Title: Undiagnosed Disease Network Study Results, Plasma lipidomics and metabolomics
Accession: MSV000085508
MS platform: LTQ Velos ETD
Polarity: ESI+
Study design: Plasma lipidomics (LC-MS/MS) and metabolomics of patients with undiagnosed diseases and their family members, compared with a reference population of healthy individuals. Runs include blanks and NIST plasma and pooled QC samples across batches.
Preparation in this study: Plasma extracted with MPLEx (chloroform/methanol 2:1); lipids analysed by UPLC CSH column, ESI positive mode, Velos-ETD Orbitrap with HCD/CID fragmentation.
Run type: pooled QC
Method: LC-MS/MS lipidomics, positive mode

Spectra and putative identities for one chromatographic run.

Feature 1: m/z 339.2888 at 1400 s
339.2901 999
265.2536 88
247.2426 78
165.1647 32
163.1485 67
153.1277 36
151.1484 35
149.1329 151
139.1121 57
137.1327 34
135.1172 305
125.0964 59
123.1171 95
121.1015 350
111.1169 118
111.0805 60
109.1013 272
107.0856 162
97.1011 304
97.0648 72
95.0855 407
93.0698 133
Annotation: Composition C21H39O3+; not identified further. Possibly formed in the source.
Annotated peaks: m/z 339.2901 C21H39O3+ (precursor); m/z 265.2536 C18H33O+ loss of C3H6O2; m/z 247.2426 C18H31+ loss of C3H8O3; m/z 165.1647 C12H21+; m/z 163.1485 C12H19+; m/z 153.1277 C10H17O+; m/z 151.1484 C11H19+; m/z 149.1329 C11H17+; m/z 139.1121 C9H15O+; m/z 137.1327 C10H17+; m/z 135.1172 C10H15+; m/z 125.0964 C8H13O+; m/z 123.1171 C9H15+; m/z 121.1015 C9H13+; m/z 111.1169 C8H15+; m/z 111.0805 C7H11O+; m/z 109.1013 C8H13+; m/z 107.0856 C8H11+; m/z 97.1011 C7H13+; m/z 97.0648 C6H9O+; m/z 95.0855 C7H11+; m/z 93.0698 C7H9+

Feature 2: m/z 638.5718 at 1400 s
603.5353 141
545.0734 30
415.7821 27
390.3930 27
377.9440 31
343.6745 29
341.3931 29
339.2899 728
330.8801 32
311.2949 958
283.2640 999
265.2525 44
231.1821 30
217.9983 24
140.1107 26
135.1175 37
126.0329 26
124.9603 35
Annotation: [M+NH4]+ of DG 18:1_18:1, C39H72O5 (rule-based lipid annotation). Double-bond positions are not determined.
Annotated peaks: m/z 603.5353 C39H71O4+ loss of H2O + NH3; m/z 339.2899 C21H39O3+; m/z 311.2949 C20H39O2+; m/z 283.2640 C18H35O2+; m/z 265.2525 C18H33O+

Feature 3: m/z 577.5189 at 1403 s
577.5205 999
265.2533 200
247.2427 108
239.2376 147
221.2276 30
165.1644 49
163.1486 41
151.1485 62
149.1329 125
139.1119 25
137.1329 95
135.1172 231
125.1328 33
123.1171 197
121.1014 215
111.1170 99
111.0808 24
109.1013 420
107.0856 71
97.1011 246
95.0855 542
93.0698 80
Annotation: Composition C37H69O4+; not identified further. Class: Glycerolipids.
Annotated peaks: m/z 577.5205 C37H69O4+ (precursor); m/z 265.2533 C18H33O+; m/z 247.2427 C18H31+; m/z 239.2376 C16H31O+; m/z 221.2276 C16H29+; m/z 165.1644 C12H21+; m/z 163.1486 C12H19+; m/z 151.1485 C11H19+; m/z 149.1329 C11H17+; m/z 139.1119 C9H15O+; m/z 137.1329 C10H17+; m/z 135.1172 C10H15+; m/z 125.1328 C9H17+; m/z 123.1171 C9H15+; m/z 121.1014 C9H13+; m/z 111.1170 C8H15+; m/z 111.0808 C7H11O+; m/z 109.1013 C8H13+; m/z 107.0856 C8H11+; m/z 97.1011 C7H13+; m/z 95.0855 C7H11+; m/z 93.0698 C7H9+

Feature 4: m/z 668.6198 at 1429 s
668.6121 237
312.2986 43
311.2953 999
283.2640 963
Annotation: Ion formula probably C41H82NO5+.
Annotated peaks: m/z 668.6121 C41H82NO5+ (precursor); m/z 311.2953 C20H39O2+; m/z 283.2640 C18H35O2+

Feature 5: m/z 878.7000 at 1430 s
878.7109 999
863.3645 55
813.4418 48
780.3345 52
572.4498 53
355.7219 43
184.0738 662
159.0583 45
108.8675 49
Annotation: ether phosphatidylcholine; PC O-44:5; C52H96NO7P; [M+H]+. Only the total of carbons and double bonds is known.
Annotated peaks: m/z 878.7109 C52H97NO7P+ (precursor); m/z 184.0738 C5H15NO4P+

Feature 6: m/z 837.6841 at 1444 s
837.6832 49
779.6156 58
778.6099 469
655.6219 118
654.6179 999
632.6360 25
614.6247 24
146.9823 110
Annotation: Likely formula C47H95N2O6P ([M+Na]+, ion C47H95N2NaO6P+). Class: Sphingolipids.
Annotated peaks: m/z 837.6832 C47H95N2NaO6P+ (precursor); m/z 778.6099 C44H86NNaO6P+ loss of C3H9N; m/z 146.9823 C2H5NaO4P+

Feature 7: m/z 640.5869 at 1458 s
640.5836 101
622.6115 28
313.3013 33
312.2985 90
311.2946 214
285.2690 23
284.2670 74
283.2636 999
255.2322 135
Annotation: Ion formula probably C39H78NO5+.
Annotated peaks: m/z 640.5836 C39H78NO5+ (precursor); m/z 311.2946 C20H39O2+; m/z 283.2636 C18H35O2+; m/z 255.2322 C16H31O2+

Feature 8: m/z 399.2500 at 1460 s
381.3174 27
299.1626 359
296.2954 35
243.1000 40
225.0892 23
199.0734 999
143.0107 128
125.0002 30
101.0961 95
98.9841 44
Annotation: Tri(butoxyethyl)phosphate, C18H39O7P, [M+H]+, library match (level 2). SMILES CCCCOCCOP(=O)(OCCOCCCC)OCCOCCCC.
Annotated peaks: m/z 299.1626 C12H28O6P+ (piece *OP(=O)(OCCOCCCC)OCCOCCCC); m/z 243.1000 C8H20O6P+; m/z 225.0892 C8H18O5P+; m/z 199.0734 C6H16O5P+; m/z 143.0107 C2H8O5P+; m/z 125.0002 C2H6O4P+; m/z 101.0961 C6H13O+ (piece *CCOCCCC); m/z 98.9841 H4O4P+

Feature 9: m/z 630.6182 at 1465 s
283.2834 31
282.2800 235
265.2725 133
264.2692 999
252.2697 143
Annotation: Head-group and chain ions give ceramide: Cer 18:1;O2/24:1, C42H81NO3, [M+H-H2O]+. Double-bond positions are not determined.
Annotated peaks: m/z 282.2800 C18H36NO+; m/z 264.2692 C18H34N+; m/z 252.2697 C17H34N+

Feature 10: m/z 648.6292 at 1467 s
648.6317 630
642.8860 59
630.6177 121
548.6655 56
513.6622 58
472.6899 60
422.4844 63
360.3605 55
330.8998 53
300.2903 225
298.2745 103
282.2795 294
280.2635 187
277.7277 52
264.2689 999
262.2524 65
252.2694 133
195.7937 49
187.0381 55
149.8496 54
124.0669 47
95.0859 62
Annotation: Level 3: Cer 18:1;O2/24:1 | C42H81NO3 | [M+H]+.
Annotated peaks: m/z 648.6317 C42H82NO3+ (precursor); m/z 630.6177 C42H80NO2+ loss of H2O; m/z 300.2903 C18H38NO2+; m/z 298.2745 C18H36NO2+; m/z 282.2795 C18H36NO+; m/z 280.2635 C18H34NO+; m/z 264.2689 C18H34N+; m/z 262.2524 C18H32N+; m/z 252.2694 C17H34N+; m/z 95.0859 C7H11+

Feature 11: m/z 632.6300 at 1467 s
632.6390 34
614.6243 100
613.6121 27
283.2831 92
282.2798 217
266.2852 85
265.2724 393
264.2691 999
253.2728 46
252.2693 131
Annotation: Likely formula C42H83NO3 ([M+H-H2O]+, ion C42H82NO2+). Class: Sphingolipids.
Annotated peaks: m/z 632.6390 C42H82NO2+ (precursor); m/z 614.6243 C42H80NO+ loss of H2O; m/z 282.2798 C18H36NO+; m/z 266.2852 C18H36N+; m/z 264.2691 C18H34N+; m/z 252.2693 C17H34N+

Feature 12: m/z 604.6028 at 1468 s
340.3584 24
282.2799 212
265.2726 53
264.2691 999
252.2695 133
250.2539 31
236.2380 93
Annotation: Cer 18:1;O2/22:0, C40H79NO3, [M+H-H2O]+; ceramide by its class-specific fragments.
Annotated peaks: m/z 282.2799 C18H36NO+; m/z 264.2691 C18H34N+; m/z 252.2695 C17H34N+; m/z 236.2380 C16H30N+

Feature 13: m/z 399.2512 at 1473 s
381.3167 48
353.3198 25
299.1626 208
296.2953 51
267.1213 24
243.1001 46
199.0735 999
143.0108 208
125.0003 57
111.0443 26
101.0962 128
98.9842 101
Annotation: Level 3: C18H39O7P | [M+H]+ | Tri(butoxyethyl)phosphate or isomer | CCCCOCCOP(=O)(OCCOCCCC)OCCOCCCC. Compound class: Organic acids and derivatives / Organic phosphoric acids and derivatives.
Annotated peaks: m/z 299.1626 C12H28O6P+; m/z 243.1001 C8H20O6P+; m/z 199.0735 C6H16O5P+; m/z 143.0108 C2H8O5P+; m/z 125.0003 C2H6O4P+; m/z 101.0962 C6H13O+; m/z 98.9842 H4O4P+

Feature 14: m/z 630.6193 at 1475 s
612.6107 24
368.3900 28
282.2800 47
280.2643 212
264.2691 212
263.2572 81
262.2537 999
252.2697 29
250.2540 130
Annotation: Composition C42H80NO2+; not identified further. Class: Fatty Acyls.
Annotated peaks: m/z 282.2800 C18H36NO+; m/z 280.2643 C18H34NO+; m/z 264.2691 C18H34N+; m/z 262.2537 C18H32N+; m/z 250.2540 C17H32N+

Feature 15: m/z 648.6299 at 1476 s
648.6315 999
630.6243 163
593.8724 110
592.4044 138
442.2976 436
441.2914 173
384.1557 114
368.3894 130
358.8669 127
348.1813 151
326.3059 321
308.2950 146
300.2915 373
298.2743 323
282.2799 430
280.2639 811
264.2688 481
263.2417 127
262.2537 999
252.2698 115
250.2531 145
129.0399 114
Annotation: ceramide; Cer 42:2;O2; C42H81NO3; [M+H]+. Sum composition; the individual chains are not resolved.
Annotated peaks: m/z 648.6315 C42H82NO3+ (precursor); m/z 368.3894 C24H50NO+; m/z 326.3059 C20H40NO2+; m/z 308.2950 C20H38NO+; m/z 300.2915 C18H38NO2+; m/z 298.2743 C18H36NO2+; m/z 282.2799 C18H36NO+; m/z 280.2639 C18H34NO+; m/z 264.2688 C18H34N+; m/z 262.2537 C18H32N+; m/z 252.2698 C17H34N+; m/z 250.2531 C17H32N+

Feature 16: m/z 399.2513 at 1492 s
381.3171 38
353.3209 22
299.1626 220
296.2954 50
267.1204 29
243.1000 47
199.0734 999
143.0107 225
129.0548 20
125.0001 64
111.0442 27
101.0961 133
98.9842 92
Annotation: Tentative: Tri(butoxyethyl)phosphate (C18H39O7P, [M+H]+), C(CCC)OCCOP(=O)(OCCOCCCC)OCCOCCCC, or a close isomer.
Annotated peaks: m/z 299.1626 C12H28O6P+; m/z 243.1000 C8H20O6P+; m/z 199.0734 C6H16O5P+; m/z 143.0107 C2H8O5P+; m/z 125.0001 C2H6O4P+

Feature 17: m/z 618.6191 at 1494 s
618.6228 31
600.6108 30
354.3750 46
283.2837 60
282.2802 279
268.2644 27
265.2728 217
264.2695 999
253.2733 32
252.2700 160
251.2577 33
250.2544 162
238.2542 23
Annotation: Fragments are those of a ceramide. Mass fits Cer 18:1;O2/23:0, C41H81NO3, as [M+H-H2O]+.
Annotated peaks: m/z 618.6228 C41H80NO2+ (precursor); m/z 354.3750 C23H48NO+; m/z 282.2802 C18H36NO+; m/z 264.2695 C18H34N+; m/z 252.2700 C17H34N+; m/z 250.2544 C17H32N+

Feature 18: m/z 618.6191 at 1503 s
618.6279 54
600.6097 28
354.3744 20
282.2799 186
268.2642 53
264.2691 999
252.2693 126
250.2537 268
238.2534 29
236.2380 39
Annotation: Level 3: Cer 18:1;O2/23:0 | C41H81NO3 | [M+H-H2O]+. Double-bond positions are not determined.
Annotated peaks: m/z 282.2799 C18H36NO+; m/z 268.2642 C17H34NO+; m/z 264.2691 C18H34N+; m/z 252.2693 C17H34N+; m/z 250.2537 C17H32N+

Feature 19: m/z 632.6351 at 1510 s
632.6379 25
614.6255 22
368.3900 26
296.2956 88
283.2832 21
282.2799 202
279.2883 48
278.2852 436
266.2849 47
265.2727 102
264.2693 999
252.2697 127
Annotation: Cer 42:1;O2, C42H83NO3, [M+H-H2O]+; ceramide by its class-specific fragments. Only the total of carbons and double bonds is known.
Annotated peaks: m/z 632.6379 C42H82NO2+ (precursor); m/z 296.2956 C19H38NO+; m/z 282.2799 C18H36NO+; m/z 278.2852 C19H36N+; m/z 266.2849 C18H36N+; m/z 264.2693 C18H34N+; m/z 252.2697 C17H34N+

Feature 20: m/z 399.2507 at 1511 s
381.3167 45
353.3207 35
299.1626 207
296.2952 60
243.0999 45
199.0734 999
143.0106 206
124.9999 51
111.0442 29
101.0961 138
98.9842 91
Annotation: Formula C18H39O7P, ion [M+H]+. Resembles Tri(butoxyethyl)phosphate (CCCCOCCOP(=O)(OCCOCCCC)OCCOCCCC) but not peak for peak; possibly an isomer. (Organic acids and derivatives / Organic phosphoric acids and derivatives).
Annotated peaks: m/z 299.1626 C12H28O6P+; m/z 243.0999 C8H20O6P+; m/z 199.0734 C6H16O5P+; m/z 143.0106 C2H8O5P+; m/z 124.9999 C2H6O4P+; m/z 101.0961 C6H13O+; m/z 98.9842 H4O4P+
